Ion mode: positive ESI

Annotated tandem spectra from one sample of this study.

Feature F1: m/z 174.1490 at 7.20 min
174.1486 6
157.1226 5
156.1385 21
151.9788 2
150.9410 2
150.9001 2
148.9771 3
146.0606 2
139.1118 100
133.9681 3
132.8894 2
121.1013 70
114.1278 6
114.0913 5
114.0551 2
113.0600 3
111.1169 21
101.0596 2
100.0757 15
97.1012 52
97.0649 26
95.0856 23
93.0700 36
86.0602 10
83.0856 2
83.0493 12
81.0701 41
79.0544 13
Ion formula C9H20NO2+; adduct and structure open. Class: Fatty Acyls. Estimated probability 1.00.
Assigned peaks: 79.0544: C6H7+ (C3H13NO2 lost) | 81.0701: C6H9+ (C3H11NO2 lost) | 83.0493: C5H7O+ (C4H13NO lost) | 86.0602: C4H8NO+ (C5H12O lost) | 93.0700: C7H9+ (C2H11NO2 lost) | 95.0856: C7H11+ (C2H9NO2 lost) | 97.0649: C6H9O+ (C3H11NO lost) | 97.1012: C7H13+ (C2H7NO2 lost) | 100.0757: C5H10NO+ (C4H10O lost) | 111.1169: C8H15+ (CH5NO2 lost) | 114.0913: C6H12NO+ (C3H8O lost) | 114.1278: C7H16N+ (C2H4O2 lost) | 121.1013: C9H13+ (2 H2O + NH3 lost) | 139.1118: C9H15O+ (H2O + NH3 lost) | 156.1385: C9H18NO+ (H2O lost) | 157.1226: C9H17O2+ (NH3 lost) | 174.1486: C9H20NO2+ precursor

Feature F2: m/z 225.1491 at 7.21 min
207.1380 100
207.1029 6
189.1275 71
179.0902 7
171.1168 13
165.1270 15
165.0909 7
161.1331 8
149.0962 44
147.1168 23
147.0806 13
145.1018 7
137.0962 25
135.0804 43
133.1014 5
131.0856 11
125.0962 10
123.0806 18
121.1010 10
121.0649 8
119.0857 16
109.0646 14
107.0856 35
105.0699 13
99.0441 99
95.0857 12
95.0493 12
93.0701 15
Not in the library, but it fragments like 7-methylidene-10-oxo-4-propan-2-ylundec-5-enoic acid (C=C(C=CC(CCC(=O)O)C(C)C)CCC(C)=O) offset by -28.0313 = -C2H4. So [M+H]+ of C13H20O3. The link is tentative.
Assigned peaks: 93.0701: C7H9+ | 95.0493: C6H7O+ | 95.0857: C7H11+ | 99.0441: C5H7O2+ | 105.0699: C8H9+ | 107.0856: C8H11+ | 109.0646: C7H9O+ | 119.0857: C9H11+ | 121.0649: C8H9O+ | 121.1010: C9H13+ | 123.0806: C8H11O+ | 131.0856: C10H11+ (C3H10O3 lost) | 133.1014: C10H13+ (C3H8O3 lost) | 137.0962: C9H13O+ (C4H8O2 lost) | 145.1018: C11H13+ (C2H8O3 lost) | 147.0806: C10H11O+ (C3H10O2 lost) | 147.1168: C11H15+ (C2H6O3 lost) | 149.0962: C10H13O+ (C3H8O2 lost) | 161.1331: C12H17+ (CH2O2 + H2O lost) | 165.0909: C10H13O2+ (C3H8O lost) | 165.1270: C11H17O+ (C2H4O2 lost) | 171.1168: C13H15+ (3 H2O lost) | 189.1275: C13H17O+ (2 H2O lost) | 207.1380: C13H19O2+ (H2O lost)

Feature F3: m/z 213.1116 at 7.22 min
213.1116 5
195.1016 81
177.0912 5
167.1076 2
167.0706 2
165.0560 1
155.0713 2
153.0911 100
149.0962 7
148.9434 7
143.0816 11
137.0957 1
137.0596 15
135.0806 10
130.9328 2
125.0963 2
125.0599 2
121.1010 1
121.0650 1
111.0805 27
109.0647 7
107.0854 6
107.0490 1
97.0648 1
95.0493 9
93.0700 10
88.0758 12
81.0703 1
Tentative composition C11H17O4+. This ion alone may not settle the call. Estimated probability 0.87.
Assigned peaks: 93.0700: C7H9+ | 95.0493: C6H7O+ | 107.0854: C8H11+ | 109.0647: C7H9O+ | 111.0805: C7H11O+ | 135.0806: C9H11O+ (C2H6O3 lost) | 137.0596: C8H9O2+ (C3H8O2 lost) | 149.0962: C10H13O+ (CH2O2 + H2O lost) | 153.0911: C9H13O2+ (C2H4O2 lost) | 177.0912: C11H13O2+ (2 H2O lost) | 195.1016: C11H15O3+ (H2O lost) | 213.1116: C11H17O4+ precursor

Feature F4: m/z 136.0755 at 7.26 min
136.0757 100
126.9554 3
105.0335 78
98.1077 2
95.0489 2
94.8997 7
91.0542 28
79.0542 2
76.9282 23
Ion formula C8H10NO+; adduct and structure open. Estimated probability 1.00.
Assigned peaks: 91.0542: C7H7+ (CH3NO lost) | 105.0335: C7H5O+ (CH5N lost) | 136.0757: C8H10NO+ precursor

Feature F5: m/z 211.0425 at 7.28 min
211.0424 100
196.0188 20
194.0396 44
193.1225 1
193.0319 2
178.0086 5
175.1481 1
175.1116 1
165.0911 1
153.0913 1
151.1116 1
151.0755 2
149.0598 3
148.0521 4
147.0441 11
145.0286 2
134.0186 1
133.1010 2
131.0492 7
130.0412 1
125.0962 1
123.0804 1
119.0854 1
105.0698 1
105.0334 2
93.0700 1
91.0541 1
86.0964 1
Tentative composition C10H11O3S+. Estimated probability 0.59.
Assigned peaks: 131.0492: C9H7O+ (CH4O2S lost) | 145.0286: C9H5O2+ (CH6OS lost) | 147.0441: C9H7O2+ (CH4OS lost) | 149.0598: C9H9O2+ (CH2OS lost) | 151.0755: C9H11O2+ (COS lost) | 178.0086: C9H6O2S+• | 194.0396: C10H10O2S+• | 196.0188: C9H8O3S+• | 211.0424: C10H11O3S+ precursor

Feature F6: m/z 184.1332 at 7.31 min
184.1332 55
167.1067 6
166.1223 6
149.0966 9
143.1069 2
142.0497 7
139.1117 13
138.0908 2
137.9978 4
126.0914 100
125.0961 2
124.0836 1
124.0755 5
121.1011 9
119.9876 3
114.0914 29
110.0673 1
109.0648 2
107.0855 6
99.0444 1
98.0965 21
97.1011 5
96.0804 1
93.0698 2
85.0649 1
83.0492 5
Ion formula C10H18NO2+; adduct and structure open. Estimated probability 1.00.
Assigned peaks: 83.0492: C5H7O+ | 97.1011: C7H13+ (C3H5NO2 lost) | 98.0965: C6H12N+ (C4H6O2 lost) | 107.0855: C8H11+ (C2H7NO2 lost) | 114.0914: C6H12NO+ (C4H6O lost) | 121.1011: C9H13+ (CH5NO2 lost) | 124.0755: C7H10NO+ (C3H8O lost) | 126.0914: C7H12NO+ (C3H6O lost) | 139.1117: C9H15O+ (CH3NO lost) | 149.0966: C10H13O+ (H2O + NH3 lost) | 166.1223: C10H16NO+ (H2O lost) | 167.1067: C10H15O2+ (NH3 lost) | 184.1332: C10H18NO2+ precursor

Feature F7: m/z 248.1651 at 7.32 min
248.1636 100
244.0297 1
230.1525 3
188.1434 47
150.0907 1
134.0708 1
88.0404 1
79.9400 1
Ion formula C15H22NO2+; adduct and structure open. Estimated probability 0.94.
Assigned peaks: 188.1434: C13H18N+ (C2H4O2 lost) | 248.1636: C15H22NO2+ precursor

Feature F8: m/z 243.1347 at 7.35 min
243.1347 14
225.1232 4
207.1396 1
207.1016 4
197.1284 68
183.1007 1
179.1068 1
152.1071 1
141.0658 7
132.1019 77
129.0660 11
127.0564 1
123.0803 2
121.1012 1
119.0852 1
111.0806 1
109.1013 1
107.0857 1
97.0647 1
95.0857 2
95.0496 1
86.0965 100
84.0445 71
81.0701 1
Level 3: related to the [M+H]+ ion of Pyroglutamylvaline, CC(C)C(NC(=O)C1CCC(=O)N1)C(=O)O, with +CH2 (+14.0157 Da). That gives C11H18N2O4 ([M+H]+). Suggests one more CH2 (methylated form or homolog). The scaffold is a hypothesis.
Assigned peaks: 84.0445: C4H6NO+ | 86.0965: C5H12N+ | 119.0852: C9H11+ | 129.0660: C5H9N2O2+ | 132.1019: C6H14NO2+ | 152.1071: C9H14NO+ (C2H5NO3 lost) | 197.1284: C10H17N2O2+ (CH2O2 lost) | 225.1232: C11H17N2O3+ (H2O lost) | 243.1347: C11H19N2O4+ precursor

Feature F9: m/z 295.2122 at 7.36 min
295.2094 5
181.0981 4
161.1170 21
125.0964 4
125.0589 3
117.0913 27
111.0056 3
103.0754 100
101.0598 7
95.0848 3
Likely formula C14H30O6 ([M+H]+, ion C14H31O6+). Class: Organooxygen compounds. Estimated probability 0.97.
Chance of each structure for C14H30O6 [M+H]+: CC(O)COC(C)COC(C)COC(C)COCCO (in silico): 0.14 | CC(O)COCC(C)OCCOC(C)COCC(C)O: 0.03 | not listed: 0.83
Assigned peaks: 101.0598: C5H9O2+ | 103.0754: C5H11O2+ | 117.0913: C6H13O2+ | 125.0964: C8H13O+ | 161.1170: C8H17O3+ | 295.2094: C14H31O6+ precursor

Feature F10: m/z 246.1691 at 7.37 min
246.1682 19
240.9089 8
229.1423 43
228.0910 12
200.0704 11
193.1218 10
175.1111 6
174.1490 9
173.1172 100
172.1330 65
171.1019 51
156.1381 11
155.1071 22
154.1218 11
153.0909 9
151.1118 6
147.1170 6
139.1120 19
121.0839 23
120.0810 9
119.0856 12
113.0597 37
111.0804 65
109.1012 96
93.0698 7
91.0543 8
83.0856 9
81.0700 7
Ion formula C12H24NO4+; adduct and structure open. Estimated probability 1.00.
Assigned peaks: 81.0700: C6H9+ | 83.0856: C6H11+ | 91.0543: C7H7+ | 93.0698: C7H9+ | 109.1012: C8H13+ | 111.0804: C7H11O+ | 113.0597: C6H9O2+ | 119.0856: C9H11+ | 139.1120: C9H15O+ | 147.1170: C11H15+ (CH9NO4 lost) | 151.1118: C10H15O+ (C2H9NO3 lost) | 153.0909: C9H13O2+ (C3H11NO2 lost) | 154.1218: C9H16NO+ (C3H8O3 lost) | 155.1071: C9H15O2+ (C3H9NO2 lost) | 156.1381: C9H18NO+ (C3H6O3 lost) | 171.1019: C9H15O3+ (C3H9NO lost) | 172.1330: C9H18NO2+ (C3H6O2 lost) | 173.1172: C9H17O3+ (C3H7NO lost) | 174.1490: C9H20NO2+ (C3H4O2 lost) | 175.1111: C12H15O+ (H9NO3 lost) | 193.1218: C12H17O2+ (2 H2O + NH3 lost) | 229.1423: C12H21O4+ (NH3 lost) | 246.1682: C12H24NO4+ precursor

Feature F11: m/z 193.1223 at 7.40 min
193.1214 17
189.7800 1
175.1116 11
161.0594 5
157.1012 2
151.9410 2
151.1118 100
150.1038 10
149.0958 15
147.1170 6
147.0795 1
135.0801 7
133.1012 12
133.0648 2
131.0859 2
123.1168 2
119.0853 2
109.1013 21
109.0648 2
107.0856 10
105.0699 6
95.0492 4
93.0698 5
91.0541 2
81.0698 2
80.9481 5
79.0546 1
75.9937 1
Ion formula C12H17O2+; adduct and structure open. Estimated probability 1.00.
Assigned peaks: 93.0698: C7H9+ | 95.0492: C6H7O+ (C6H10O lost) | 105.0699: C8H9+ (C4H8O2 lost) | 107.0856: C8H11+ (C4H6O2 lost) | 109.1013: C8H13+ (C4H4O2 lost) | 133.1012: C10H13+ (C2H4O2 lost) | 135.0801: C9H11O+ (C3H6O lost) | 147.1170: C11H15+ (CH2O2 lost) | 149.0958: C10H13O+ (C2H4O lost) | 151.1118: C10H15O+ (C2H2O lost) | 175.1116: C12H15O+ (H2O lost) | 193.1214: C12H17O2+ precursor

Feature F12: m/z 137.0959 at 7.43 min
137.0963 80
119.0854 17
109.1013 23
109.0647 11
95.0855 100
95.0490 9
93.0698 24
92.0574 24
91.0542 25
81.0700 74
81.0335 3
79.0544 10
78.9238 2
Ion formula C9H13O+; adduct and structure open. Estimated probability 1.00.
Assigned peaks: 79.0544: C6H7+ (C3H6O lost) | 81.0700: C6H9+ (C3H4O lost) | 91.0542: C7H7+ (C2H6O lost) | 93.0698: C7H9+ (C2H4O lost) | 95.0490: C6H7O+ (C3H6 lost) | 95.0855: C7H11+ (C2H2O lost) | 109.0647: C7H9O+ (C2H4 lost) | 109.1013: C8H13+ (CO lost) | 119.0854: C9H11+ (H2O lost) | 137.0963: C9H13O+ precursor

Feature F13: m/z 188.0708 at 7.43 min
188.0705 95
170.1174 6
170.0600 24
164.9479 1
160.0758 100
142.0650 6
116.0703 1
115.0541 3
Ion formula C11H10NO2+; adduct and structure open. Estimated probability 1.00.
Assigned peaks: 142.0650: C10H8N+ (CH2O2 lost) | 160.0758: C10H10NO+ (CO lost) | 170.0600: C11H8NO+ (H2O lost) | 188.0705: C11H10NO2+ precursor

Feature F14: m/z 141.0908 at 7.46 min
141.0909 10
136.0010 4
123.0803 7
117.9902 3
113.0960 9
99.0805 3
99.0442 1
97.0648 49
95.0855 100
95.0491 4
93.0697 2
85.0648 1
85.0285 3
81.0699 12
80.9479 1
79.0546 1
Ion formula C8H13O2+; adduct and structure open. Estimated probability 1.00.
Assigned peaks: 81.0699: C6H9+ (C2H4O2 lost) | 95.0855: C7H11+ (CH2O2 lost) | 97.0648: C6H9O+ (C2H4O lost) | 113.0960: C7H13O+ (CO lost) | 123.0803: C8H11O+ (H2O lost) | 141.0909: C8H13O2+ precursor

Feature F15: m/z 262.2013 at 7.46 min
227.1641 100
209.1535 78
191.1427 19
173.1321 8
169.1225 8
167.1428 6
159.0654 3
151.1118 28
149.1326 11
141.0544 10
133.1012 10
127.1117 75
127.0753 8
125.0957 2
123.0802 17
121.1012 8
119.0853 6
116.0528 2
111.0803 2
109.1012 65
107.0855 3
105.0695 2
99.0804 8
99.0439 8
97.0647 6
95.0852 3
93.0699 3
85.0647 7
Likely formula C13H24O4 ([M+NH4]+, ion C13H28NO4+). Estimated probability 0.98.
Chance of each structure for C13H24O4 [M+NH4]+: CC(=O)CCC(O)C1(C)CCC(C(C)(C)O)O1: 0.11 | not listed: 0.89
Assigned peaks: 85.0647: C5H9O+ | 97.0647: C6H9O+ | 99.0439: C5H7O2+ | 99.0804: C6H11O+ | 109.1012: C8H13+ | 119.0853: C9H11+ | 121.1012: C9H13+ | 123.0802: C8H11O+ | 127.0753: C7H11O2+ | 127.1117: C8H15O+ | 133.1012: C10H13+ | 141.0544: C7H9O3+ | 149.1326: C11H17+ | 151.1118: C10H15O+ | 167.1428: C11H19O+ (C2H9NO3 lost) | 169.1225: C10H17O2+ (C3H11NO2 lost) | 173.1321: C13H17+ (H11NO4 lost) | 191.1427: C13H19O+ (H9NO3 lost) | 209.1535: C13H21O2+ (2 H2O + NH3 lost) | 227.1641: C13H23O3+ (H2O + NH3 lost)

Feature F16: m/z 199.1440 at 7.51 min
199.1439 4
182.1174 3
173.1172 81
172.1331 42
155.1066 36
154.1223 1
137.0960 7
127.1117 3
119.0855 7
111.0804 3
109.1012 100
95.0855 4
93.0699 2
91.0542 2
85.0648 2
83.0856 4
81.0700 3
Ion formula C10H19N2O2+; adduct and structure open. Estimated probability 0.97.
Assigned peaks: 95.0855: C7H11+ | 109.1012: C8H13+ (C2H6N2O2 lost) | 119.0855: C9H11+ (CH8N2O2 lost) | 137.0960: C9H13O+ (CH6N2O lost) | 155.1066: C9H15O2+ (CH4N2 lost) | 172.1331: C9H18NO2+ (HCN lost) | 199.1439: C10H19N2O2+ precursor

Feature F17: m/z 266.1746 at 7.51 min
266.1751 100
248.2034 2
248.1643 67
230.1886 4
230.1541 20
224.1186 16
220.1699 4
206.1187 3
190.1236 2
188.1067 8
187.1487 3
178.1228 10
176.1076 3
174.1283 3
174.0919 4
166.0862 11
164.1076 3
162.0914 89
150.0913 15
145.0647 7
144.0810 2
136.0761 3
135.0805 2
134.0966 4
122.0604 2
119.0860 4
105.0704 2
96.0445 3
Ion formula C15H24NO3+; adduct and structure open. Estimated probability 1.00.
Assigned peaks: 119.0860: C9H11+ | 134.0966: C9H12N+ | 145.0647: C10H9O+ | 150.0913: C9H12NO+ | 162.0914: C10H12NO+ | 166.0862: C9H12NO2+ | 178.1228: C11H16NO+ (C4H8O2 lost) | 188.1067: C12H14NO+ (C3H10O2 lost) | 220.1699: C14H22NO+ (CH2O2 lost) | 230.1541: C15H20NO+ (2 H2O lost) | 248.1643: C15H22NO2+ (H2O lost) | 266.1751: C15H24NO3+ precursor

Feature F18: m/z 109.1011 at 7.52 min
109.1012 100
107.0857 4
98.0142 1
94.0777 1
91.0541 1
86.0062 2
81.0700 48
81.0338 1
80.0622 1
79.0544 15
Ion formula C8H13+; adduct and structure open. Estimated probability 1.00.
Assigned peaks: 79.0544: C6H7+ (C2H6 lost) | 81.0700: C6H9+ (C2H4 lost) | 109.1012: C8H13+ precursor

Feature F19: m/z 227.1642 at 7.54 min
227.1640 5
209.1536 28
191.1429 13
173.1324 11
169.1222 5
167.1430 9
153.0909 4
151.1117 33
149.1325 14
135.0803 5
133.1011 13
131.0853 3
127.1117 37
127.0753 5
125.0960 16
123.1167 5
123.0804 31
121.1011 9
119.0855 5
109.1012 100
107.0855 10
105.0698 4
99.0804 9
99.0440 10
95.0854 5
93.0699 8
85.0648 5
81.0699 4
Ion formula C13H23O3+; adduct and structure open. Estimated probability 1.00.
Assigned peaks: 85.0648: C5H9O+ | 93.0699: C7H9+ | 95.0854: C7H11+ | 99.0440: C5H7O2+ | 99.0804: C6H11O+ | 107.0855: C8H11+ | 109.1012: C8H13+ | 119.0855: C9H11+ | 121.1011: C9H13+ | 123.0804: C8H11O+ | 123.1167: C9H15+ | 125.0960: C8H13O+ | 127.0753: C7H11O2+ | 127.1117: C8H15O+ | 133.1011: C10H13+ (C3H10O3 lost) | 149.1325: C11H17+ (C2H6O3 lost) | 151.1117: C10H15O+ (C3H8O2 lost) | 167.1430: C11H19O+ (C2H4O2 lost) | 169.1222: C10H17O2+ (C3H6O lost) | 173.1324: C13H17+ (3 H2O lost) | 191.1429: C13H19O+ (2 H2O lost) | 209.1536: C13H21O2+ (H2O lost) | 227.1640: C13H23O3+ precursor

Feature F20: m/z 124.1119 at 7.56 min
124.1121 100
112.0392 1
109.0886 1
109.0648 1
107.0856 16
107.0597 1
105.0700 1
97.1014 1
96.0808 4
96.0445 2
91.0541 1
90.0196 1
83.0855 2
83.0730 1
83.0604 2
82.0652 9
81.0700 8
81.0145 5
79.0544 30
Ion formula C8H14N+; adduct and structure open. Estimated probability 0.95.
Assigned peaks: 79.0544: C6H7+ (C2H7N lost) | 81.0700: C6H9+ (C2H5N lost) | 82.0652: C5H8N+ (C3H6 lost) | 83.0855: C6H11+ (C2H3N lost) | 96.0808: C6H10N+ (C2H4 lost) | 107.0856: C8H11+ (NH3 lost) | 124.1121: C8H14N+ precursor
